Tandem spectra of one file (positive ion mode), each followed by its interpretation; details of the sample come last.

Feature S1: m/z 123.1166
(67.0543,79) <C5H7+>
(79.0541,7) <C6H7+>
(80.0494,5)
(81.0698,100) <C6H9+>
(82.0731,4)
(95.0490,8)
(95.0854,8) <C7H11+>
(96.0442,6)
(123.1166,30) <C9H15+ (precursor)>
The ion is C9H15+. tR 324 s.

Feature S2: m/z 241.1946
(129.0696,6) <C10H9+>
(131.0854,5) <C10H11+>
(143.0853,7) <C11H11+>
(145.1009,4) <C11H13+>
(157.1009,13) <C12H13+>
(159.1165,7) <C12H15+>
(171.1165,21) <C13H15+>
(173.1320,4) <C13H17+>
(185.1322,14) <C14H17+>
(198.1123,5)
(199.1157,20)
(199.1470,8) <C15H19+>
(200.1176,4)
(241.1946,100) <C18H25+ (precursor)>
The ion is C18H25+. tR 324 s.
Candidates for C18H24 [M+H]+, with the chance of each: octadeca-1,3,5,7,9,11,13-heptaene, C=CC=CC=CC=CC=CC=CC=CCCCC 0.07; other 0.93

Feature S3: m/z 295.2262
(67.0543,62) <C5H7+>
(69.0699,34) <C5H9+>
(79.0541,30) <C6H7+>
(81.0698,71) <C6H9+>
(93.0698,67) <C7H9+>
(95.0854,52) <C7H11+>
(107.0854,38) <C8H11+>
(109.1010,33) <C8H13+>
(121.1010,42)
(123.1166,29) <C9H15+>
(133.1010,36) <C10H13+>
(147.1166,33) <C11H15+>
(217.1947,27) <C16H25+>
(277.2157,100) <C18H29O2+>
The ion is C18H31O3+. tR 327 s.

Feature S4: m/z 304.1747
(113.0595,100) <C6H9O2+>
(230.0889,4)
(285.0751,5)
(286.0786,18)
The ion is C14H26NO6+. Likely class: Carboxylic acids and derivatives. tR 328 s.

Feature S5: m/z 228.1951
(55.0545,18) <C4H7+>
(67.0543,43) <C5H7+>
(69.0699,27) <C5H9+>
(81.0698,45) <C6H9+>
(83.0854,41) <C6H11+>
(95.0854,94) <C7H11+>
(97.1011,28) <C7H13+>
(109.1011,100) <C8H13+>
(119.0854,21) <C9H11+>
(133.1010,20) <C10H13+>
(147.1166,16) <C11H15+>
(158.1173,21) <C8H16NO2+>
(175.1479,64) <C13H19+>
(193.1586,29) <C13H21O+>
The ion is C13H26NO2+. Likely class: Fatty Acyls. tR 330 s.

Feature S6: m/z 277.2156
(67.0543,14) <C5H7+>
(81.0698,20) <C6H9+>
(93.0698,25) <C7H9+>
(95.0854,14) <C7H11+>
(107.0854,16) <C8H11+>
(121.1010,19)
(133.1010,15) <C10H13+>
(135.1167,12) <C10H15+>
(147.1166,17) <C11H15+>
(149.1323,12) <C11H17+>
(207.1377,13) <C13H19O2+>
(217.1948,23) <C16H25+>
(259.2053,14) <C18H27O+>
(277.2157,100) <C18H29O2+ (precursor)>
The ion is C18H29O2+. Likely class: Fatty Acyls. Possibly an in-source product of S3. tR 331 s.

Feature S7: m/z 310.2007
(67.0543,37) <C5H7+>
(81.0334,27) <C5H5O+>
(81.0698,57) <C6H9+>
(87.0439,36) <C4H7O2+>
(93.0698,22) <C7H9+>
(95.0490,24) <C6H7O+>
(95.0854,60) <C7H11+>
(96.0442,78) <C5H6NO+>
(114.0548,100) <C5H8NO2+>
(156.0652,33) <C7H10NO3+>
(161.1322,23) <C12H17+>
(179.1428,41) <C12H19O+>
(274.1797,35) <C17H24NO2+>
(292.1902,31) <C17H26NO3+>
The ion is C17H28NO4+. tR 331 s.

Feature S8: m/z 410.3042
(81.0698,13) <C6H9+>
(93.0698,9) <C7H9+>
(95.0854,15) <C7H11+>
(105.0697,12) <C8H9+>
(107.0854,15) <C8H11+>
(109.1011,10) <C8H13+>
(119.0854,12) <C9H11+>
(121.1010,10)
(145.1010,9) <C11H13+>
(147.1166,19) <C11H15+>
(159.1166,12) <C12H15+>
(253.1947,15) <C19H25+>
(351.2675,23) <C25H35O+>
(410.3049,100) <C27H40NO2+ (precursor)>
The ion is C27H40NO2+. tR 332 s.

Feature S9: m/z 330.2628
(95.0854,31) <C7H11+>
(97.1010,43) <C7H13+>
(102.0548,56)
(107.0853,31) <C8H11+>
(109.1011,38) <C8H13+>
(125.0959,55) <C8H13O+>
(158.1172,32) <C8H16NO2+>
(159.1165,51) <C12H15+>
(161.1322,36) <C12H17+>
(189.1119,100) <C9H17O4+>
(218.1384,40) <C10H20NO4+>
(277.2158,58) <C18H29O2+>
(311.2010,47)
(330.2629,38) <C18H36NO4+ (precursor)>
The ion is C18H36NO4+. tR 333 s.

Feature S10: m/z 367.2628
(81.0698,7) <C6H9+>
(93.0698,5) <C7H9+>
(95.0854,8) <C7H11+>
(107.0854,7) <C8H11+>
(109.1010,6) <C8H13+>
(119.0853,6) <C9H11+>
(121.1010,7)
(133.1010,5) <C10H13+>
(145.1009,5) <C11H13+>
(147.1165,5) <C11H15+>
(159.1165,6) <C12H15+>
(185.1322,5) <C14H17+>
(349.2519,17) <C25H33O+>
(367.2622,100) <C25H35O2+ (precursor)>
The ion is C25H35O2+. Likely class: Prenol lipids. tR 334 s.

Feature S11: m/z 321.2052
(71.0855,80) <C5H11+>
(81.0698,18) <C6H9+>
(99.0803,95) <C6H11O+>
(109.0646,75) <C7H9O+>
(137.0596,100) <C8H9O2+>
(151.1115,38) <C10H15O+>
(173.0958,23) <C12H13O+>
(179.1064,61) <C11H15O2+>
(185.1323,60) <C14H17+>
(191.1065,37) <C12H15O2+>
(193.1222,18) <C12H17O2+>
(271.1689,22) <C18H23O2+>
(289.1794,41) <C18H25O3+>
(321.2077,23) <C19H29O4+ (precursor)>
The ion is C19H29O4+. tR 334 s.

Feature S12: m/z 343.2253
(67.0543,14) <C5H7+>
(95.0490,17) <C6H7O+>
(107.0854,9) <C8H11+>
(109.1010,100) <C8H13+>
(123.0438,16) <C7H7O2+>
(145.1009,12) <C11H13+>
(147.1166,11) <C11H15+>
(155.0700,11) <C8H11O3+>
(187.1478,10) <C14H19+>
(189.1634,11) <C14H21+>
(285.0752,24)
(322.0588,10)
(325.2157,10) <C22H29O2+>
(343.2268,31) <C22H31O3+ (precursor)>
The ion is C22H31O3+. tR 335 s.

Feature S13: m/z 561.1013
(245.0441,21) <C13H9O5+>
(273.0391,32) <C14H9O6+>
(285.0391,17) <C15H9O6+>
(325.0339,13) <C17H9O7+>
(469.0907,16) <C27H17O8+>
(481.0910,43) <C28H17O8+>
(497.0859,61) <C28H17O9+>
(498.0894,10)
(499.1015,31) <C28H19O9+>
(515.0967,22) <C28H19O10+>
(525.0803,28) <C29H17O10+>
(543.0908,66) <C29H19O11+>
(544.0944,10)
(561.1010,100) <C29H21O12+ (precursor)>
The ion is C29H21O12+. tR 338 s.

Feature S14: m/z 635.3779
(85.0283,15) <C4H5O2+>
(109.0282,23) <C6H5O2+>
(121.1010,11)
(127.0387,30) <C6H7O3+>
(147.1165,14) <C11H15+>
(151.0387,47) <C8H7O3+>
(157.1009,28) <C12H13+>
(187.0598,30) <C8H11O5+>
(205.0703,11) <C8H13O6+>
(253.1946,100) <C19H25+>
(254.1983,11)
(271.2052,20) <C19H27O+>
(475.2682,14) <C27H39O7+>
(617.3664,17) <C35H53O9+>
The ion is C35H55O10+. Likely class: Steroids and steroid derivatives. tR 339 s.

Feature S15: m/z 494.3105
(135.0802,44) <C9H11O+>
(173.0958,13) <C12H13O+>
(209.1169,100) <C12H17O3+>
(210.1203,7)
The ion is C27H44NO7+. Likely class: Benzene and substituted derivatives. tR 339 s.

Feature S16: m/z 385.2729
(81.0697,97) <C6H9+>
(93.0697,69) <C7H9+>
(95.0854,100) <C7H11+>
(107.0854,99) <C8H11+>
(109.1010,65) <C8H13+>
(119.0853,56) <C9H11+>
(121.1009,72)
(133.1009,39) <C10H13+>
(135.1166,56) <C10H15+>
(147.1165,42) <C11H15+>
(149.1323,46) <C11H17+>
(159.1165,46) <C12H15+>
(367.2622,42) <C25H35O2+>
(385.2729,58) <C25H37O3+ (precursor)>
The ion is C25H37O3+. tR 341 s.

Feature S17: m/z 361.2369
(67.0543,41) <C5H7+>
(81.0698,67) <C6H9+>
(95.0490,72) <C6H7O+>
(95.0854,75) <C7H11+>
(109.1011,100) <C8H13+>
(119.0854,39) <C9H11+>
(123.0439,77) <C7H7O2+>
(147.1166,39) <C11H15+>
(151.0388,80) <C8H7O3+>
(155.0702,64) <C8H11O3+>
(189.1635,46) <C14H21+>
(235.1318,45) <C14H19O3+>
(343.2261,52) <C22H31O3+>
(361.2362,53) <C22H33O4+ (precursor)>
The ion is C22H33O4+. Likely class: Prenol lipids. tR 341 s.

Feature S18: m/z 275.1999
(81.0697,11) <C6H9+>
(93.0697,11) <C7H9+>
(95.0853,11) <C7H11+>
(105.0697,9) <C8H9+>
(107.0853,9) <C8H11+>
(109.1010,10) <C8H13+>
(119.0853,11) <C9H11+>
(121.1009,17)
(133.1009,19) <C10H13+>
(147.1165,25) <C11H15+>
(161.1321,38) <C12H17+>
(239.1788,10) <C18H23+>
(257.1894,11) <C18H25O+>
(275.1999,100) <C18H27O2+ (precursor)>
The ion is C18H27O2+. Likely class: Fatty Acyls. tR 342 s.

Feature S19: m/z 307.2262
(67.0543,72) <C5H7+>
(81.0698,99) <C6H9+>
(91.0540,58) <C7H7+>
(93.0697,80) <C7H9+>
(95.0854,63) <C7H11+>
(101.0596,55) <C5H9O2+>
(105.0697,63) <C8H9+>
(107.0853,60) <C8H11+>
(119.0853,72) <C9H11+>
(121.1010,73)
(133.1010,83) <C10H13+>
(147.1166,68) <C11H15+>
(257.1896,61) <C18H25O+>
(289.2155,100) <C19H29O2+>
The ion is C19H31O3+. tR 343 s.

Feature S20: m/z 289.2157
(81.0698,13) <C6H9+>
(91.0541,11) <C7H7+>
(93.0698,11) <C7H9+>
(95.0854,13) <C7H11+>
(105.0697,12) <C8H9+>
(119.0853,14) <C9H11+>
(133.1010,20) <C10H13+>
(147.1166,20) <C11H15+>
(161.1322,14) <C12H17+>
(173.1323,13) <C13H17+>
(215.1791,26) <C16H23+>
(239.1789,20) <C18H23+>
(257.1896,29) <C18H25O+>
(289.2157,100) <C19H29O2+ (precursor)>
The ion is C19H29O2+. tR 343 s.

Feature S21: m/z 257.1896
(67.0542,19) <C5H7+>
(81.0698,19) <C6H9+>
(117.0696,18) <C9H9+>
(129.0697,22) <C10H9+>
(131.0853,21) <C10H11+>
(157.1009,16) <C12H13+>
(159.1165,72) <C12H15+>
(169.1008,16) <C13H13+>
(171.1165,38) <C13H15+>
(173.1322,55) <C13H17+>
(183.1165,46) <C14H15+>
(197.1322,36) <C15H17+>
(239.1790,100) <C18H23+>
(257.1895,81) <C18H25O+ (precursor)>
The ion is C18H25O+. tR 343 s.

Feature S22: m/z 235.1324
(119.0853,8) <C9H11+>
(139.0387,6) <C7H7O3+>
(142.0774,6) <C11H10+•>
(147.1164,10) <C11H15+>
(157.1008,15) <C12H13+>
(159.1164,17) <C12H15+>
(175.1113,18) <C12H15O+>
(176.1190,6) <C12H16O+•>
(185.0957,12) <C13H13O+>
(189.1270,14) <C13H17O+>
(191.1426,7) <C13H19O+>
(193.1219,7) <C12H17O2+>
(203.1062,11) <C13H15O2+>
(235.1322,100) <C14H19O3+ (precursor)>
The ion is C14H19O3+. Likely class: Pyrans. tR 344 s.

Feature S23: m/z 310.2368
(67.0543,40) <C5H7+>
(79.0542,37) <C6H7+>
(81.0698,44) <C6H9+>
(91.0541,46) <C7H7+>
(93.0698,58) <C7H9+>
(95.0854,47) <C7H11+>
(105.0698,60) <C8H9+>
(107.0854,33) <C8H11+>
(119.0854,62) <C9H11+>
(121.1010,52)
(133.1010,100) <C10H13+>
(147.1166,63) <C11H15+>
(153.1271,43) <C10H17O+>
(161.1322,72) <C12H17+>
The ion is C18H32NO3+. tR 344 s.

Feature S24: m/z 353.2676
(67.0542,49) <C5H7+>
(81.0698,73) <C6H9+>
(93.0697,30) <C7H9+>
(95.0854,68) <C7H11+>
(107.0854,29) <C8H11+>
(109.1010,43) <C8H13+>
(121.1010,33)
(123.1166,27) <C9H15+>
(135.1166,33) <C10H15+>
(149.1322,27) <C11H17+>
(173.1322,20) <C13H17+>
(243.2103,30) <C18H27+>
(261.2209,100) <C18H29O+>
(353.2689,29) <C21H37O4+ (precursor)>
The ion is C21H37O4+. Likely class: Fatty Acyls. tR 344 s.

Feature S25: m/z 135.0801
(79.0542,15) <C6H7+>
(91.0541,9) <C7H7+>
(93.0698,6) <C7H9+>
(105.0699,8) <C8H9+>
(107.0490,10) <C7H7O+>
(107.0854,100) <C8H11+>
(108.0887,6)
(109.0646,4) <C7H9O+>
(135.0806,38) <C9H11O+ (precursor)>
The ion is C9H11O+. Likely class: Benzene and substituted derivatives. tR 345 s.

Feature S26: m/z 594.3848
(58.0653,37) <C3H8N+>
(70.0651,13)
(86.0599,15) <C4H8NO+>
(100.1120,34) <C6H14N+>
(114.0548,51) <C5H8NO2+>
(143.0813,33) <C6H11N2O2+>
(194.1173,100) <C11H16NO2+>
(241.1542,11)
(257.1492,29) <C12H21N2O4+>
(326.2068,28) <C16H28N3O4+>
(354.2014,16)
(439.2906,73) <C22H39N4O5+>
(467.2855,55) <C23H39N4O6+>
(594.3850,45) <C30H52N5O7+ (precursor)>
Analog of cyclo[N(Me)Ala-bAla-D-OLeu-Pro-Ile-N(Me)Ile] (CCC(C)C1NC(=O)C2CCCN2C(=O)C(CC(C)C)OC(=O)CCNC(=O)C(C)N(C)C(=O)C(C(C)CC)N(C)C1=O); mass difference -14.0157, -CH2. Likely C30H51N5O7, observed as [M+H]+. The formula is firmer than the structure. tR 345 s.

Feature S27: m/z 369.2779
(81.0698,26) <C6H9+>
(93.0697,19) <C7H9+>
(95.0854,29) <C7H11+>
(107.0854,23) <C8H11+>
(109.1011,27) <C8H13+>
(119.0854,22) <C9H11+>
(121.1010,23)
(133.1010,18) <C10H13+>
(135.1165,17) <C10H15+>
(159.1166,17) <C12H15+>
(173.1321,16) <C13H17+>
(351.0858,24)
(351.2677,32) <C25H35O+>
(369.2786,100) <C25H37O2+ (precursor)>
The ion is C25H37O2+. tR 345 s.

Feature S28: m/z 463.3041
(85.0647,16) <C5H9O+>
(113.0596,13) <C6H9O2+>
(119.0854,27) <C9H11+>
(120.0887,15)
(239.1794,10) <C18H23+>
(267.1740,13)
(275.2003,15) <C18H27O2+>
(285.1845,89) <C19H25O2+>
(286.1878,11)
(303.1950,100) <C19H27O3+>
(304.1984,11)
(387.2522,14) <C24H35O4+>
(445.2941,40) <C27H41O5+>
(463.3059,16) <C27H43O6+ (precursor)>
Ion C27H43O6+, likely [M+H]+ of C27H42O6; structure open. Likely class: Steroids and steroid derivatives. tR 348 s.

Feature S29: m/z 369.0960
(311.0547,1) <C17H11O6+>
(313.0703,10) <C17H13O6+>
(323.0909,2) <C19H15O5+>
(325.0696,2) <C18H13O6+>
(326.0768,2)
(336.0620,2)
(339.0855,5) <C19H15O6+>
(340.0926,4) <C19H16O6+•>
(341.0638,2)
(341.1010,10) <C19H17O6+>
(342.1041,1)
(351.0856,21) <C20H15O6+>
(352.0890,3)
(369.0961,100) <C20H17O7+ (precursor)>
Ion C20H17O7+, likely [M+H]+ of C20H16O7; structure open. Likely class: Anthracenes. tR 348 s.
Candidates for C20H16O7 [M+H]+, with the chance of each: COc1cc(O)c2c(c1)C(=O)c1cc(OC)c3c(c1C2=O)OC1OCCC31 0.07; 6,8-O-Dimethylversicolorin B, COc1cc(OC)c2c(c1)C(=O)c1cc3c(c(O)c1C2=O)C1CCOC1O3 0.04; Aversin, COc1cc(O)c2c(c1)C(=O)c1cc3c(c(OC)c1C2=O)C1CCOC1O3 0.03; other 0.86

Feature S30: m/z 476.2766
(57.0337,6) <C3H5O+>
(67.0543,16) <C5H7+>
(69.0699,6) <C5H9+>
(79.0542,6) <C6H7+>
(81.0698,20) <C6H9+>
(93.0698,11) <C7H9+>
(95.0854,20) <C7H11+>
(107.0854,7) <C8H11+>
(109.1011,9) <C8H13+>
(119.0854,9) <C9H11+>
(121.1010,8)
(135.1167,5) <C10H15+>
(335.2574,100) <C21H35O3+>
(336.2607,12)
lysophosphatidylethanolamine; LPE 18:3; C23H42NO7P; [M+H]+. tR 349 s.

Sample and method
Organism: Alternaria
MS platform: Q Exactive
Study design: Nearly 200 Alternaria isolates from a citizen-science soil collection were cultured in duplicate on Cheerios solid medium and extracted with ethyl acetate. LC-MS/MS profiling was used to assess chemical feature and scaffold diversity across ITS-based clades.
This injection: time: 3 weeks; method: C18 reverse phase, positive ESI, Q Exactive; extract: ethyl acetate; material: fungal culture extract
Project: Chemical and Genetic Fungal Diversity
